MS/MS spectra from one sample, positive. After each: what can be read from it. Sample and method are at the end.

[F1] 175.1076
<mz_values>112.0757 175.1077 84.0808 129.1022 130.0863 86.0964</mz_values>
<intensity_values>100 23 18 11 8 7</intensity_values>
<annotation>"C6H10NO+ (CH5NO2 lost)" "C7H15N2O3+ precursor" "C5H10N+ (C2H5NO3 lost)" "C6H13N2O+ (CH2O2 lost)" "C6H12NO2+ (CH3NO lost)" "C5H12N+ (C2H3NO3 lost)"</annotation>
ID: Likely formula C7H14N2O3 ([M+H]+, ion C7H15N2O3+). Class: Carboxylic acids and derivatives. Estimated probability 0.96. Retention 420 s.
Chance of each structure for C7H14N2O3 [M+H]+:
- N-epsilon-Formyl-L-lysine, NC(CCCCNC=O)C(=O)O: 12%
- none of these: 88%

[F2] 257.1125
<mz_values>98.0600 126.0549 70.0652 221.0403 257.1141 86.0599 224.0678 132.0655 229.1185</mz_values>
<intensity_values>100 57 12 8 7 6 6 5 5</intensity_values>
<annotation>"C5H8NO+" "C6H8NO2+" "C4H8N+" "" "C11H17N2O5+ precursor" "C4H8NO+" "" "C5H10NO3+" "C10H17N2O4+ (CO lost)"</annotation>
ID: Likely formula C11H16N2O5 ([M+H]+, ion C11H17N2O5+). Class: Carboxylic acids and derivatives. Estimated probability 0.97. Retention 431 s.
Chance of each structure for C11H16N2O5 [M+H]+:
- O=C(O)C1CN(C(=O)CN2CCCC2=O)CCO1: 19%
- O=CN1CCCC1C(=O)N1CC(O)CC1C(=O)O (in silico): 10%
- O=C(O)C1CC(O)CN1C(=O)CN1CCCC1=O: 4%
- none of these: 67%

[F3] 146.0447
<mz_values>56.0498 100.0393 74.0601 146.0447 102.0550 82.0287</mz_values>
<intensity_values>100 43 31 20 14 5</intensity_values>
<annotation>"C3H6N+ (C2H2O4 lost)" "C4H6NO2+ (CH2O2 lost)" "C3H8NO+ (C2O3 lost)" "C5H8NO4+ precursor" "C4H8NO2+ (CO2 lost)" "C4H4NO+ (CH2O2 + H2O lost)"</annotation>
ID: Likely formula C5H7NO4 ([M+H]+, ion C5H8NO4+). Class: Carboxylic acids and derivatives. Estimated probability 0.79. Retention 261 s.
Chance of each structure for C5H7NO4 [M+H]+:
- 5-methyl-2-oxo-1,3-oxazolidine-4-carboxylic acid, CC1OC(=O)NC1C(=O)O: 15%
- [(2S,3R)-2-methyl-4-oxooxetan-3-yl]carbamic acid, CC1OC(=O)C1NC(=O)O: 7%
- 2-oxo-1,3-oxazinane-4-carboxylic acid, O=C1NC(C(=O)O)CCO1: 6%
- none of these: 72%

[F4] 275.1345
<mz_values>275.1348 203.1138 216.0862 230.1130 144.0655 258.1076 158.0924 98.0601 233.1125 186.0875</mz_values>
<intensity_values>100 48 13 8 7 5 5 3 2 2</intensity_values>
<annotation>"C10H19N4O5+ precursor" "C7H15N4O3+ (C3H4O2 lost)" "C9H14NO5+ (CH5N3 lost)" "C9H16N3O4+ (CH3NO lost)" "C6H10NO3+" "C10H16N3O5+ (NH3 lost)" "C6H12N3O2+" "C5H8NO+" "C9H17N2O5+ (CH2N2 lost)" "C7H12N3O3+ (C3H7NO2 lost)"</annotation>
ID: Likely formula C10H18N4O5 ([M+H]+, ion C10H19N4O5+). Class: Carboxylic acids and derivatives. Estimated probability 0.85. Retention 423 s.

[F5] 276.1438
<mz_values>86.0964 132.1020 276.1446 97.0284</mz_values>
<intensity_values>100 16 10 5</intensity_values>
<annotation>"C5H12N+" "C6H14NO2+" "C12H22NO6+ precursor" "C5H5O2+"</annotation>
ID: The ion is C12H22NO6+. Estimated probability 0.99. Retention 345 s.

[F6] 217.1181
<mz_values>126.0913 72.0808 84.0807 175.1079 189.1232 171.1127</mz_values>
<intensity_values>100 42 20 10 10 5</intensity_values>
<annotation>"C7H12NO+ (C2H5NO3 lost)" "C4H10N+" "C5H10N+" "C7H15N2O3+ (C2H2O lost)" "C8H17N2O3+ (CO lost)" "C8H15N2O2+ (CH2O2 lost)"</annotation>
ID: Likely formula C9H16N2O4 ([M+H]+, ion C9H17N2O4+). Class: Carboxylic acids and derivatives. Estimated probability 0.97. Retention 436 s.
Chance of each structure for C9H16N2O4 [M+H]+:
- 6-acetamido-2-formamidohexanoic acid, CC(=O)NCCCCC(NC=O)C(=O)O: 41%
- 2-acetamido-6-formamidohexanoic acid, CC(=O)NC(CCCCNC=O)C(=O)O (in silico): 4%
- none of these: 55%

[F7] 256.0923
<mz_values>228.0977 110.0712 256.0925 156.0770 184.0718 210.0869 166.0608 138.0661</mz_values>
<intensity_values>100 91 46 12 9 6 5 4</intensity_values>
<annotation>"C9H14N3O4+ (CO lost)" "C5H8N3+" "C10H14N3O5+ precursor" "C6H10N3O2+" "C7H10N3O3+ (C3H4O2 lost)" "C9H12N3O3+ (CH2O2 lost)" "C7H8N3O2+ (C3H6O3 lost)" "C6H8N3O+"</annotation>
ID: Likely formula C10H13N3O5 ([M+H]+, ion C10H14N3O5+). Class: Carboxylic acids and derivatives. Estimated probability 0.93. Retention 414 s.

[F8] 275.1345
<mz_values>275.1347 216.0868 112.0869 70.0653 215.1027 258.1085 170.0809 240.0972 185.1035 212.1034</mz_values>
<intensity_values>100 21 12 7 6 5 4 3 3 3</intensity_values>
<annotation>"C10H19N4O5+ precursor" "C9H14NO5+ (CH5N3 lost)" "C5H10N3+" "C4H8N+" "C9H15N2O4+ (CH4N2O lost)" "C10H16N3O5+ (NH3 lost)" "C8H12NO3+" "C10H14N3O4+ (H2O + NH3 lost)" "C7H13N4O2+ (C3H6O3 lost)" "C9H14N3O3+ (CH5NO2 lost)"</annotation>
ID: Likely formula C10H18N4O5 ([M+H]+, ion C10H19N4O5+). Class: Carboxylic acids and derivatives. Estimated probability 0.98. Retention 392 s.

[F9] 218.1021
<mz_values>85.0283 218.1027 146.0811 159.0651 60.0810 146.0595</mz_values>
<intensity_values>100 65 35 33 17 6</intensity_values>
<annotation>"C4H5O2+" "C9H16NO5+ precursor" "C6H12NO3+ (C3H4O2 lost)" "C7H11O4+ (C2H5NO lost)" "C3H10N+" "C9H8NO+ (H8O4 lost)"</annotation>
ID: Tentative composition C9H16NO5+. Estimated probability 0.76. Retention 417 s.
Chance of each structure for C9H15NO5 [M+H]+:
- (3-carboxy-2-oxaldehydoyloxypropyl)-trimethylazanium, C[N+](C)(C)CC(CC(=O)[O-])OC(=O)C=O: 11%
- none of these: 89%

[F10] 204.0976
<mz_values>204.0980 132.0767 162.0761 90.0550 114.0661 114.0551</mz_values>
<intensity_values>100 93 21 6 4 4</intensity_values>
<annotation>"C7H14N3O4+ precursor" "C4H10N3O2+ (C3H4O2 lost)" "C6H12NO4+ (CH2N2 lost)" "C3H8NO2+" "C4H8N3O+ (C3H6O3 lost)" "C5H8NO2+ (C2H6N2O2 lost)"</annotation>
ID: Likely formula C7H13N3O4 ([M+H]+, ion C7H14N3O4+). Class: Carboxylic acids and derivatives. Estimated probability 0.94. Retention 229 s.
Chance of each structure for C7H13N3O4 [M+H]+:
- 2-[2-[carbamimidoyl(methyl)amino]acetyl]oxypropanoic acid, CC(OC(=O)CN(C)C(=N)N)C(=O)O: 45%
- [2-[carbamimidoyl(methyl)amino]acetyl] 2-hydroxypropanoate, CC(O)C(=O)OC(=O)CN(C)C(=N)N: 4%
- none of these: 51%

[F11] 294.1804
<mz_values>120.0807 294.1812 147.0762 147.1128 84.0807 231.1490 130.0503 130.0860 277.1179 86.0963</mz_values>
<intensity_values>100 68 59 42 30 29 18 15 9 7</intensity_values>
<annotation>"C8H10N+" "C15H24N3O3+ precursor" "C5H11N2O3+" "C6H15N2O2+" "C5H10N+" "C14H19N2O+ (CH5NO2 lost)" "C5H8NO3+" "C6H12NO2+" "" "C5H12N+"</annotation>
ID: Likely formula C15H23N3O3 ([M+H]+, ion C15H24N3O3+). Class: Carboxylic acids and derivatives. Estimated probability 0.91. Retention 432 s.
Chance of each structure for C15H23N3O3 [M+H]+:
- phenylalanyllysine, NCCCCC(NC(=O)C(N)Cc1ccccc1)C(=O)O: 39%
- Lysylphenylalanine, NCCCCC(N)C(=O)NC(Cc1ccccc1)C(=O)O: 25%
- NC(CCCCNC(=O)C(N)Cc1ccccc1)C(=O)O: 3%
- none of these: 33%

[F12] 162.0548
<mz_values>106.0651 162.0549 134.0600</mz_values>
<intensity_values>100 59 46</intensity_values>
<annotation>"C7H8N+ (C2O2 lost)" "C9H8NO2+ precursor" "C8H8NO+ (CO lost)"</annotation>
ID: The ion is C9H8NO2+. Estimated probability 1.00. Retention 416 s.
Chance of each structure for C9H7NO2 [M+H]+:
- 1-Methylisatin, CN1C(=O)C(=O)c2ccccc21: 41%
- Cn1c2occc2c2ccoc21: 3%
- none of these: 56%

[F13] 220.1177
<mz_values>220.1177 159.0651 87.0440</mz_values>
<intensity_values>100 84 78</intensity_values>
<annotation>"C9H18NO5+ precursor" "C7H11O4+ (C2H7NO lost)" "C4H7O2+"</annotation>
ID: The ion is C9H18NO5+. Estimated probability 0.99. Retention 430 s.

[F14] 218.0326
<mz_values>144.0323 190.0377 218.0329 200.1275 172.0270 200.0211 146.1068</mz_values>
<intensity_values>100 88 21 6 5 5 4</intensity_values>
<annotation>"C5H7ClN3+ (C2H2O3 lost)" "C6H9ClN3O2+ (CO lost)" "C7H9ClN3O3+ precursor" "" "C6H7ClN3O+ (CH2O2 lost)" "C7H7ClN3O2+ (H2O lost)" ""</annotation>
ID: Likely formula C7H8ClN3O3 ([M+H]+, ion C7H9ClN3O3+). Class: Carboxylic acids and derivatives. Estimated probability 0.98. Retention 216 s.

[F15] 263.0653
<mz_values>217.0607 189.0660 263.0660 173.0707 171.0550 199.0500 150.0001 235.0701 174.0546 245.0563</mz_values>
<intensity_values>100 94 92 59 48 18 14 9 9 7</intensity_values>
<annotation>"C11H9N2O3+ (CH2O2 lost)" "C10H9N2O2+ (C2H2O3 lost)" "C12H11N2O5+ precursor" "C10H9N2O+ (C2H2O4 lost)" "C10H7N2O+ (C2H4O4 lost)" "C11H7N2O2+ (CH2O2 + H2O lost)" "" "" "C10H8NO2+ (C2H3NO3 lost)" "C12H9N2O4+ (H2O lost)"</annotation>
ID: Likely formula C12H10N2O5 ([M+H]+, ion C12H11N2O5+). Estimated probability 0.95. Retention 420 s.

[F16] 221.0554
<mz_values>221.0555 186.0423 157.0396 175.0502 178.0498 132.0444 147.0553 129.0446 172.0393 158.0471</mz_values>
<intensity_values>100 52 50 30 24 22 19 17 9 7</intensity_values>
<annotation>"C10H9N2O4+ precursor" "C10H6N2O2+•" "C9H5N2O+ (CH2O2 + H2O lost)" "C9H7N2O2+ (CH2O2 lost)" "C9H8NO3+ (HNCO lost)" "C8H6NO+ (C2H3NO3 lost)" "C8H7N2O+ (C2H2O3 lost)" "C8H5N2+ (C2H4O4 lost)" "" "C9H6N2O+•"</annotation>
ID: Likely formula C10H8N2O4 ([M+H]+, ion C10H9N2O4+). Estimated probability 0.92. Retention 417 s.
Chance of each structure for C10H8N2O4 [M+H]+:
- ON=Cc1ccc(-c2ccc(C=NO)o2)o1: 7%
- N,8-dihydroxy-4-oxo-1H-quinoline-2-carboxamide, O=C(NO)c1cc(=O)c2cccc(O)c2[nH]1: 3%
- none of these: 90%

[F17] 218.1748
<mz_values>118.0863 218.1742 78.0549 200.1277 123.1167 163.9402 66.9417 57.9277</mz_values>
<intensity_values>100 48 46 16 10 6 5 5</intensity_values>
<annotation>"C5H12NO2+" "C11H24NO3+ precursor" "C2H8NO2+" "" "C9H15+ (C2H9NO3 lost)" "" "" ""</annotation>
ID: Likely formula C11H23NO3 ([M+H]+, ion C11H24NO3+). Estimated probability 0.98. Retention 353 s.
Chance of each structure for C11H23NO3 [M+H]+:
- CC1(C)CC(O)CC(C)(C)N1CC(O)O (in silico): 15%
- 1-(2-hydroxyethoxy)-2,2,6,6-tetramethylpiperidin-4-ol, CC1(C)CC(O)CC(C)(C)N1OCCO: 5%
- none of these: 80%

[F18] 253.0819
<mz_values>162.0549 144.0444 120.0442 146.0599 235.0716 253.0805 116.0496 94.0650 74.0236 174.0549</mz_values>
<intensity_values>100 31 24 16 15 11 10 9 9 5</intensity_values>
<annotation>"C9H8NO2+ (C2H5NO3 lost)" "C9H6NO+" "C7H6NO+" "C9H8NO+" "C11H11N2O4+ (H2O lost)" "C11H13N2O5+ precursor" "C8H6N+" "C6H8N+" "C2H4NO2+" "C10H8NO2+ (CH5NO3 lost)"</annotation>
ID: Likely formula C11H12N2O5 ([M+H]+, ion C11H13N2O5+). Estimated probability 0.98. Retention 422 s.
Chance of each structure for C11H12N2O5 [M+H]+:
- NC(CC(=O)Nc1ccccc1C(=O)O)C(=O)O (in silico): 11%
- 2-[(2-aminobenzoyl)amino]butanedioic acid, Nc1ccccc1C(=O)NC(CC(=O)O)C(=O)O: 11%
- 2-amino-4-[2-(carboxyamino)phenyl]-4-oxobutanoic acid, NC(CC(=O)c1ccccc1NC(=O)O)C(=O)O: 4%
- none of these: 74%

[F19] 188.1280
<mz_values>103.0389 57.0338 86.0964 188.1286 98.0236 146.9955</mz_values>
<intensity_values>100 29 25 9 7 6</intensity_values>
<annotation>"C4H7O3+ (C5H11N lost)" "C3H5O+" "C5H12N+" "C9H18NO3+ precursor" "C4H4NO2+ (C5H14O lost)" ""</annotation>
ID: Likely formula C9H17NO3 ([M+H]+, ion C9H18NO3+). Estimated probability 0.91. Retention 437 s.

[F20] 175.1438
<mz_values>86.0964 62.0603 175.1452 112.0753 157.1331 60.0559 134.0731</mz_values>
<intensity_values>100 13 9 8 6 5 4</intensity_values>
<annotation>"C5H12N+ (C3H7NO2 lost)" "C2H8NO+" "C8H19N2O2+ precursor" "C6H10NO+ (C2H9NO lost)" "C8H17N2O+ (H2O lost)" "" ""</annotation>
ID: Likely formula C8H18N2O2 ([M+H]+, ion C8H19N2O2+). Class: Carboxylic acids and derivatives. Estimated probability 0.96. Retention 426 s.
Chance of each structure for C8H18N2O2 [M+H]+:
- 2-aminoethyl (2S)-2-amino-4-methylpentanoate, CC(C)CC(N)C(=O)OCCN: 36%
- 2-amino-N-(2-hydroxyethyl)-4-methylpentanamide, CC(C)CC(N)C(=O)NCCO: 5%
- 2-aminoethyl (2S,3S)-2-amino-3-methylpentanoate, CCC(C)C(N)C(=O)OCCN: 3%
- none of these: 56%

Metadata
Species: Homo sapiens
Method: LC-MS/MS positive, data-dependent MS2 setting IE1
Material: serum
Dataset: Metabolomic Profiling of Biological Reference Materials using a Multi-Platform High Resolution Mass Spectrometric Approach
